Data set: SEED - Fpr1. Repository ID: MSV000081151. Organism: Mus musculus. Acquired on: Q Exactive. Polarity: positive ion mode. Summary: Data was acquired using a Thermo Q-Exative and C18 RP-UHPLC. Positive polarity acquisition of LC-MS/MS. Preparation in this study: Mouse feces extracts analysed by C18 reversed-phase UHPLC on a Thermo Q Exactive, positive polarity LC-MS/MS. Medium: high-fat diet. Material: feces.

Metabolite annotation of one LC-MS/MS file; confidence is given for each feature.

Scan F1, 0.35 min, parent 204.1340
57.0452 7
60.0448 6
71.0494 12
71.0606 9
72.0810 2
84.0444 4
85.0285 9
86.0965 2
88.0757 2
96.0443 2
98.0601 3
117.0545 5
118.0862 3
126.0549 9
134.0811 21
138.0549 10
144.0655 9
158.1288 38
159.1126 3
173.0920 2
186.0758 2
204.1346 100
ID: C8H18N3O3+; most likely C8H17N3O3 as [M+H]+. No structure assigned. Confidence 0.96.
Candidates for C8H17N3O3 [M+H]+, with the chance of each: CN=C(NC)NCCCC(O)C(=O)O (in silico), p=0.20 | none of these, p=0.80
Peak assignments: 57.0452 C2H5N2+ | 60.0448 C2H6NO+ | 71.0494 C4H7O+ | 71.0606 C3H7N2+ | 72.0810 C4H10N+ | 84.0444 C4H6NO+ | 85.0285 C4H5O2+ | 86.0965 C5H12N+ | 88.0757 C4H10NO+ | 96.0443 C5H6NO+ | 98.0601 C5H8NO+ | 117.0545 C5H9O3+ | 118.0862 C5H12NO2+ | 126.0549 C6H8NO2+ | 134.0811 C5H12NO3+ | 144.0655 C6H10NO3+ | 158.1288 C7H16N3O+ | 159.1126 C7H15N2O2+ | 173.0920 C7H13N2O3+ | 204.1346 precursor

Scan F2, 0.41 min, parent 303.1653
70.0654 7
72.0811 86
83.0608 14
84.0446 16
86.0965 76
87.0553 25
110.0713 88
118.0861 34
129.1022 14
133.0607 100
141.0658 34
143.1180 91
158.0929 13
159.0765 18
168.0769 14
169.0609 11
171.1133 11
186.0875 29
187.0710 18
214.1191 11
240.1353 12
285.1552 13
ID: Best ion formula, uncertain: C12H23N4O5+. Confidence 0.69.
Peak assignments: 70.0654 C4H8N+ | 72.0811 C4H10N+ | 83.0608 C4H7N2+ | 84.0446 C4H6NO+ | 86.0965 C5H12N+ | 87.0553 C3H7N2O+ | 110.0713 C5H8N3+ | 118.0861 C5H12NO2+ | 129.1022 C6H13N2O+ | 133.0607 C4H9N2O3+ | 141.0658 C6H9N2O2+ | 143.1180 C7H15N2O+ | 158.0929 C6H12N3O2+ | 159.0765 C6H11N2O3+ | 168.0769 C7H10N3O2+ | 169.0609 C7H9N2O3+ | 171.1133 C8H15N2O2+ | 186.0875 C7H12N3O3+ | 187.0710 C7H11N2O4+ | 214.1191 C9H16N3O3+ | 285.1552 C12H21N4O4+

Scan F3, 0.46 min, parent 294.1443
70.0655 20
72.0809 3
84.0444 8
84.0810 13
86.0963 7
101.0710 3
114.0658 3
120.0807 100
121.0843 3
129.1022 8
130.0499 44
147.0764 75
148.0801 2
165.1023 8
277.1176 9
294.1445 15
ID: Putatively Phe-Gln (C14H19N3O4, [M+H]+): NC(=O)CCC(NC(=O)C(N)Cc1ccccc1)C(=O)O.
Peak assignments: 84.0444 C4H6NO+ | 84.0810 C5H10N+ | 86.0963 C5H12N+ | 101.0710 C4H9N2O+ | 120.0807 C8H10N+ phenylalanine immonium | 129.1022 C6H13N2O+ | 130.0499 C5H8NO3+ (*C(CCC(N)=O)C(=O)O) | 147.0764 C5H11N2O3+ (*NC(CCC(N)=O)C(=O)O) | 165.1023 C9H13N2O+ (*NC(=O)C(N)Cc1ccccc1) | 277.1176 C14H17N2O4+ | 294.1445 precursor

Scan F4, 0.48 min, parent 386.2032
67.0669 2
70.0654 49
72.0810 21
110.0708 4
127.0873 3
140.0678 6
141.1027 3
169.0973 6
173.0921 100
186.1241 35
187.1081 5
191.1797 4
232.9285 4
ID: C16H28N5O6+; most likely C16H27N5O6 as [M+H]+. No structure assigned. Confidence 0.99.
Candidates for C16H27N5O6 [M+H]+, with the chance of each: CC(C)C(NC(=O)C(N)CC(N)=O)C(=O)N1CCCC1C(=O)NCC(=O)O (in silico), p=0.22 | none of these, p=0.78
Peak assignments: 70.0654 C4H8N+ | 72.0810 C4H10N+ | 169.0973 C8H13N2O2+ | 173.0921 C7H13N2O3+ | 186.1241 C8H16N3O2+ | 187.1081 C8H15N2O3+

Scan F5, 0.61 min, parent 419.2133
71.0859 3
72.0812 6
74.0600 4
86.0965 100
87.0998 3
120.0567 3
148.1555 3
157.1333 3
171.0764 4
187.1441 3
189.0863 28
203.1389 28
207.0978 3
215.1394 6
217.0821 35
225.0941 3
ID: C17H31N4O8+; most likely C17H30N4O8 as [M+H]+. No structure assigned. Class: Polypeptides. Confidence 0.98.
Peak assignments: 72.0812 C4H10N+ | 74.0600 C3H8NO+ | 86.0965 C5H12N+ | 189.0863 C7H13N2O4+ | 203.1389 C9H19N2O3+ | 215.1394 C10H19N2O3+ | 217.0821 C8H13N2O5+

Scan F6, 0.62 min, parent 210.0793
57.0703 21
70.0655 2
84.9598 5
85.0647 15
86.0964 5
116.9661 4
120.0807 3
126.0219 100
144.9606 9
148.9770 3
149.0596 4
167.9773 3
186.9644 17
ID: C7H16NO4S+; most likely C7H15NO4S as [M+H]+. No structure assigned. Class: Fatty Acyls. Confidence 0.99.
Candidates for C7H15NO4S [M+H]+, with the chance of each: CC(C)CC(=O)NCCS(=O)(=O)O (in silico), p=0.10 | Tau-C5:0, CCCCC(=O)NCCS(=O)(=O)O (in silico), p=0.07 | none of these, p=0.83
Peak assignments: 57.0703 C4H9+ | 85.0647 C5H9O+ | 86.0964 C5H12N+ | 126.0219 C2H8NO3S+

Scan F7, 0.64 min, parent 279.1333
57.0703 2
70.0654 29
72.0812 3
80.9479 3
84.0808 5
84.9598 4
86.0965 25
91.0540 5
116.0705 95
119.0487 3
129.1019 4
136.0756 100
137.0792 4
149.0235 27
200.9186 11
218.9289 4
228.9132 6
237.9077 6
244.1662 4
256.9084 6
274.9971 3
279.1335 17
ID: C14H19N2O4+; most likely C14H18N2O4 as [M+H]+. No structure assigned. Confidence 0.99.
Candidates for C14H18N2O4 [M+H]+, with the chance of each: tyrosyl-proline, NC(Cc1ccc(O)cc1)C(=O)N1CCCC1C(=O)O, p=0.30 | none of these, p=0.70
Peak assignments: 70.0654 C4H8N+ | 84.0808 C5H10N+ | 86.0965 C5H12N+ | 91.0540 C7H7+ | 116.0705 C5H10NO2+ | 129.1019 C6H13N2O+ | 136.0756 C8H10NO+ | 149.0235 C8H5O3+ | 279.1335 precursor

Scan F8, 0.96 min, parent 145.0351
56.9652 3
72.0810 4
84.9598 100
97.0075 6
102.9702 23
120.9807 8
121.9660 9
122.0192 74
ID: Not annotated.

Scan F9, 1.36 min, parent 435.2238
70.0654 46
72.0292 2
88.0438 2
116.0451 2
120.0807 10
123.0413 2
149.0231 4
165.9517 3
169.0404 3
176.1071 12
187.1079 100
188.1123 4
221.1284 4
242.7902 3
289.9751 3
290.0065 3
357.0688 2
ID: C21H31N4O6+; most likely C21H30N4O6 as [M+H]+. No structure assigned. Class: Polypeptides. Confidence 0.97.
Candidates for C21H30N4O6 [M+H]+, with the chance of each: CC(NC(=O)C1CCCN1C(=O)C(Cc1ccccc1)NC(=O)C(N)C(C)O)C(=O)O (in silico), p=0.11 | CC(NC(=O)C1CCCN1C(=O)C(NC(=O)C(N)Cc1ccccc1)C(C)O)C(=O)O (in silico), p=0.05 | none of these, p=0.84
Peak assignments: 70.0654 C4H8N+ | 120.0807 C8H10N+ | 176.1071 C11H14NO+ | 187.1079 C8H15N2O3+ | 221.1284 C12H17N2O2+

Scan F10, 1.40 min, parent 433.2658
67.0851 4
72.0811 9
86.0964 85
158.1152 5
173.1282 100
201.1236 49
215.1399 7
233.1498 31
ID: C19H37N4O7+; most likely C19H36N4O7 as [M+H]+. No structure assigned. Confidence 0.99.
Candidates for C19H36N4O7 [M+H]+, with the chance of each: CC(C)CC(NC(=O)C(NC(=O)C(N)C(C)O)C(C)C)C(=O)NC(C(=O)O)C(C)O (in silico), p=0.08 | CCC(C)C(NC(=O)C(NC(=O)C(N)C(C)O)C(C)C)C(=O)NC(C(=O)O)C(C)O (in silico), p=0.03 | none of these, p=0.89
Peak assignments: 72.0811 C4H10N+ | 86.0964 C5H12N+ | 173.1282 C8H17N2O2+ | 201.1236 C9H17N2O3+ | 215.1399 C10H19N2O3+ | 233.1498 C10H21N2O4+

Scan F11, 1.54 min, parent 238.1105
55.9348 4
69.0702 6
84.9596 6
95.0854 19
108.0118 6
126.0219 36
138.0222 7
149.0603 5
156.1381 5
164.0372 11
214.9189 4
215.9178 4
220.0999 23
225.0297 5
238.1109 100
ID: The ion is C9H20NO4S+. Confidence 1.00.
Peak assignments: 69.0702 C5H9+ | 95.0854 C7H11+ | 108.0118 C2H6NO2S+ | 126.0219 C2H8NO3S+ | 138.0222 C3H8NO3S+ | 156.1381 C9H18NO+ | 164.0372 C5H10NO3S+ | 220.0999 C9H18NO3S+ | 238.1109 precursor

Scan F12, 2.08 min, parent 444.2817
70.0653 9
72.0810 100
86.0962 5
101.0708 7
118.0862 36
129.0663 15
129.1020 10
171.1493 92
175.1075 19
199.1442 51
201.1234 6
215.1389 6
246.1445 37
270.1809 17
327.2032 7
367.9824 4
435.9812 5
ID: C20H38N5O6+; most likely C20H37N5O6 as [M+H]+. No structure assigned. Confidence 0.99.
Candidates for C20H37N5O6 [M+H]+, with the chance of each: CC(NC(=O)C(NC(=O)C(N)C(C)C)C(C)C)C(=O)NCC(=O)NC(C(=O)O)C(C)C (in silico), p=0.21 | none of these, p=0.79
Peak assignments: 70.0653 C4H8N+ | 72.0810 C4H10N+ | 86.0962 C5H12N+ | 101.0708 C4H9N2O+ | 118.0862 C5H12NO2+ | 129.0663 C5H9N2O2+ | 129.1020 C6H13N2O+ | 171.1493 C9H19N2O+ | 175.1075 C7H15N2O3+ | 199.1442 C10H19N2O2+ | 201.1234 C9H17N2O3+ | 215.1389 C10H19N2O3+ | 246.1445 C10H20N3O4+ | 270.1809 C13H24N3O3+ | 327.2032 C15H27N4O4+

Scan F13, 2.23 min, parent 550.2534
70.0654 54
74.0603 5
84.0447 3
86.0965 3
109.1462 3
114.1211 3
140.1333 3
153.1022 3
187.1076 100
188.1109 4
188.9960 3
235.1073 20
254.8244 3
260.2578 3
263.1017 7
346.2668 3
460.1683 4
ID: C25H36N5O9+; most likely C25H35N5O9 as [M+H]+. No structure assigned. Class: Polypeptides. Confidence 0.95.
Candidates for C25H35N5O9 [M+H]+, with the chance of each: CC(NC(=O)C1CCCN1C(=O)C(NC(=O)C(Cc1ccccc1)NC(=O)C(N)CC(=O)O)C(C)O)C(=O)O (in silico), p=0.20 | none of these, p=0.80
Peak assignments: 70.0654 C4H8N+ | 74.0603 C3H8NO+ | 187.1076 C8H15N2O3+ | 235.1073 C12H15N2O3+ | 263.1017 C13H15N2O4+

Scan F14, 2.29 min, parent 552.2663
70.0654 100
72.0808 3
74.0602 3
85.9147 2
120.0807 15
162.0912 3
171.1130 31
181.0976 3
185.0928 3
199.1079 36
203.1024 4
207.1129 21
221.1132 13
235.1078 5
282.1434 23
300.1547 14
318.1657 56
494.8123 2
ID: C25H38N5O9+; most likely C25H37N5O9 as [M+H]+. No structure assigned. Class: Polypeptides. Confidence 0.98.
Candidates for C25H37N5O9 [M+H]+, with the chance of each: CC(O)C(NC(=O)C(NC(=O)C1CCCN1C(=O)C(Cc1ccccc1)NC(=O)C(N)CO)C(C)O)C(=O)O (in silico), p=0.20 | none of these, p=0.80
Peak assignments: 70.0654 C4H8N+ | 120.0807 C8H10N+ | 171.1130 C8H15N2O2+ | 199.1079 C9H15N2O3+ | 207.1129 C11H15N2O2+ | 221.1132 C8H17N2O5+ | 235.1078 C12H15N2O3+ | 300.1547 C13H22N3O5+ | 318.1657 C13H24N3O6+

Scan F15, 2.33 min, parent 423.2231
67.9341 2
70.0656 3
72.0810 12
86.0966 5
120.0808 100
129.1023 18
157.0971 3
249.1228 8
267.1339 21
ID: C20H31N4O6+; most likely C20H30N4O6 as [M+H]+. No structure assigned. Confidence 1.00.
Candidates for C20H30N4O6 [M+H]+, with the chance of each: CC(C)C(NC(=O)CN)C(=O)NC(Cc1ccccc1)C(=O)NC(C(=O)O)C(C)O (in silico), p=0.17 | none of these, p=0.83
Peak assignments: 72.0810 C4H10N+ | 86.0966 C5H12N+ | 120.0808 C8H10N+ | 129.1023 C6H13N2O+ | 249.1228 C13H17N2O3+ | 267.1339 C13H19N2O4+

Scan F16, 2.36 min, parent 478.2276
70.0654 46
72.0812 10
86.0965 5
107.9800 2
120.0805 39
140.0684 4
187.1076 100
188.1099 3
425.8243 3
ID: The ion is C22H32N5O7+. Class: Polypeptides. Confidence 0.94.
Peak assignments: 70.0654 C4H8N+ | 72.0812 C4H10N+ | 86.0965 C5H12N+ | 120.0805 C8H10N+ | 187.1076 C8H15N2O3+

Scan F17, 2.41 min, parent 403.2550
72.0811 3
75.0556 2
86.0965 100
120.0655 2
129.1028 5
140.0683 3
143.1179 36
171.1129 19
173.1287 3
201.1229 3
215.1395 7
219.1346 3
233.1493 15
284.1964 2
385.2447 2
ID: C18H35N4O6+; most likely C18H34N4O6 as [M+H]+. No structure assigned. Class: Polypeptides. Confidence 0.98.
Peak assignments: 86.0965 C5H12N+ | 129.1028 C6H13N2O+ | 143.1179 C7H15N2O+ | 171.1129 C8H15N2O2+ | 215.1395 C10H19N2O3+ | 233.1493 C10H21N2O4+

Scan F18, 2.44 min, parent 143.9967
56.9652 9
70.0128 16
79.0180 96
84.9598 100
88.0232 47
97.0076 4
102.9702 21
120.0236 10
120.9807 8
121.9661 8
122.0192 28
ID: Unknown.

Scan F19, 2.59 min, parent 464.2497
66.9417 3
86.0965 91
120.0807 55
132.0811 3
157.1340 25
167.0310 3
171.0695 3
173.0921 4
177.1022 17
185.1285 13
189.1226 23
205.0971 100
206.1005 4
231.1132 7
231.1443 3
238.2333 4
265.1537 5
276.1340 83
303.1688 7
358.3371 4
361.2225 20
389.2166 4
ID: C22H34N5O6+; most likely C22H33N5O6 as [M+H]+. No structure assigned. Confidence 0.94.
Candidates for C22H33N5O6 [M+H]+, with the chance of each: CCC(C)C(NC(=O)C(C)NC(=O)CNC(=O)C(N)Cc1ccccc1)C(=O)NCC(=O)O (in silico), p=0.16 | none of these, p=0.84
Peak assignments: 86.0965 C5H12N+ | 120.0807 C8H10N+ | 157.1340 C8H17N2O+ | 177.1022 C10H13N2O+ | 185.1285 C9H17N2O2+ | 189.1226 C8H17N2O3+ | 205.0971 C11H13N2O2+ | 231.1132 C13H15N2O2+ | 276.1340 C14H18N3O3+ | 361.2225 C19H29N4O3+ | 389.2166 C20H29N4O4+

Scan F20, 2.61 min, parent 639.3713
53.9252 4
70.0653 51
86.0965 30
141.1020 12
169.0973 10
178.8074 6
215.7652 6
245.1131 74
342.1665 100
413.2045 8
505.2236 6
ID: C30H51N6O9+; most likely C30H50N6O9 as [M+H]+. No structure assigned. Class: Polypeptides. Confidence 0.96.
Candidates for C30H50N6O9 [M+H]+, with the chance of each: CCC(C)C(N)C(=O)NC(C(=O)NC(C)C(=O)N1CCCC1C(=O)N1CCCC1C(=O)NC(CCC(=O)O)C(=O)O)C(C)CC (in silico), p=0.08 | CCC(C)C(N)C(=O)NC(CC(C)C)C(=O)NC(C)C(=O)N1CCCC1C(=O)N1CCCC1C(=O)NC(CCC(=O)O)C(=O)O (in silico), p=0.03 | none of these, p=0.89
Peak assignments: 70.0653 C4H8N+ | 86.0965 C5H12N+ | 141.1020 C7H13N2O+ | 169.0973 C8H13N2O2+ | 245.1131 C10H17N2O5+ | 342.1665 C15H24N3O6+

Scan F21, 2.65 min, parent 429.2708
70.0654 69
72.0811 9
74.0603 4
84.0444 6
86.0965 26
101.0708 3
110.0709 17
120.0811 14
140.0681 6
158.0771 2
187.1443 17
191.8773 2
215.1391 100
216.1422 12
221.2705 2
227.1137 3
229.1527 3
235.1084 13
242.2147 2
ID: The ion is C20H37N4O6+. Confidence 1.00.
Peak assignments: 70.0654 C4H8N+ | 72.0811 C4H10N+ | 74.0603 C3H8NO+ | 84.0444 C4H6NO+ | 86.0965 C5H12N+ | 110.0709 C5H8N3+ | 120.0811 C8H10N+ | 187.1443 C9H19N2O2+ | 215.1391 C10H19N2O3+ | 235.1084 C12H15N2O3+

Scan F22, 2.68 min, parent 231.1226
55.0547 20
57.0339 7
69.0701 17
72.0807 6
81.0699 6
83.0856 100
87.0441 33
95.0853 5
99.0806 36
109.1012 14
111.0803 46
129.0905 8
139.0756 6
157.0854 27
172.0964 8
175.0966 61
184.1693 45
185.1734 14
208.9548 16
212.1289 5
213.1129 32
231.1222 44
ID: Best ion formula, uncertain: C11H19O5+. Confidence 0.87.
Candidates for C11H18O5 [M+H]+, with the chance of each: 8-(oxiran-2-ylmethoxy)-8-oxooctanoic acid, O=C(O)CCCCCCC(=O)OCC1CO1, p=0.33 | O=C1CCCCCCC(=O)OC(CO)CO1 (in silico), p=0.03 | none of these, p=0.64
Peak assignments: 55.0547 C4H7+ | 57.0339 C3H5O+ | 69.0701 C5H9+ | 81.0699 C6H9+ | 83.0856 C6H11+ | 87.0441 C4H7O2+ | 95.0853 C7H11+ | 99.0806 C6H11O+ | 109.1012 C8H13+ | 111.0803 C7H11O+ | 129.0905 C7H13O2+ | 139.0756 C8H11O2+ | 157.0854 C8H13O3+ | 175.0966 C8H15O4+ | 213.1129 C11H17O4+ | 231.1222 precursor

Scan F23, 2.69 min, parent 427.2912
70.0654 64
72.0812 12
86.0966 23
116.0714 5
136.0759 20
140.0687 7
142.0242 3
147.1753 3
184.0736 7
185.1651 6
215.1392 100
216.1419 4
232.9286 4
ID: C21H39N4O5+; most likely C21H38N4O5 as [M+H]+. No structure assigned. Class: Polypeptides. Confidence 0.97.
Candidates for C21H38N4O5 [M+H]+, with the chance of each: CC(C)CC(NC(=O)C(N)C(C)C)C(=O)N1CCCC1C(=O)NC(C(=O)O)C(C)C, p=0.15 | CCC(C)C(NC(=O)C(N)C(C)C)C(=O)N1CCCC1C(=O)NC(C(=O)O)C(C)C (in silico), p=0.07 | none of these, p=0.78
Peak assignments: 70.0654 C4H8N+ | 72.0812 C4H10N+ | 86.0966 C5H12N+ | 116.0714 C5H10NO2+ | 136.0759 C8H10NO+ | 185.1651 C10H21N2O+ | 215.1392 C10H19N2O3+

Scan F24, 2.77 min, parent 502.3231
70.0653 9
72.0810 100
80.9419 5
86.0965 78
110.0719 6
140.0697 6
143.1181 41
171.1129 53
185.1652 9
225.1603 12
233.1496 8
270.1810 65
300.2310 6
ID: C23H44N5O7+; most likely C23H43N5O7 as [M+H]+. No structure assigned. Confidence 0.97.
Peak assignments: 70.0653 C4H8N+ | 72.0810 C4H10N+ | 86.0965 C5H12N+ | 110.0719 C5H8N3+ | 140.0697 C7H10NO2+ | 143.1181 C7H15N2O+ | 171.1129 C8H15N2O2+ | 185.1652 C10H21N2O+ | 225.1603 C12H21N2O2+ | 233.1496 C10H21N2O4+ | 270.1810 C13H24N3O3+ | 300.2310 C20H30NO+

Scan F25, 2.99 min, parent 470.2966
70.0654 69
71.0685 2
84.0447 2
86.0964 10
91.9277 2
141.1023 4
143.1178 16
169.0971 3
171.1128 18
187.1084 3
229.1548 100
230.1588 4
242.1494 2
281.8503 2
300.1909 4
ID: C22H40N5O6+; most likely C22H39N5O6 as [M+H]+. No structure assigned. Class: Polypeptides. Confidence 0.98.
Peak assignments: 70.0654 C4H8N+ | 86.0964 C5H12N+ | 141.1023 C7H13N2O+ | 143.1178 C7H15N2O+ | 171.1128 C8H15N2O2+ | 229.1548 C11H21N2O3+ | 300.1909 C14H26N3O4+
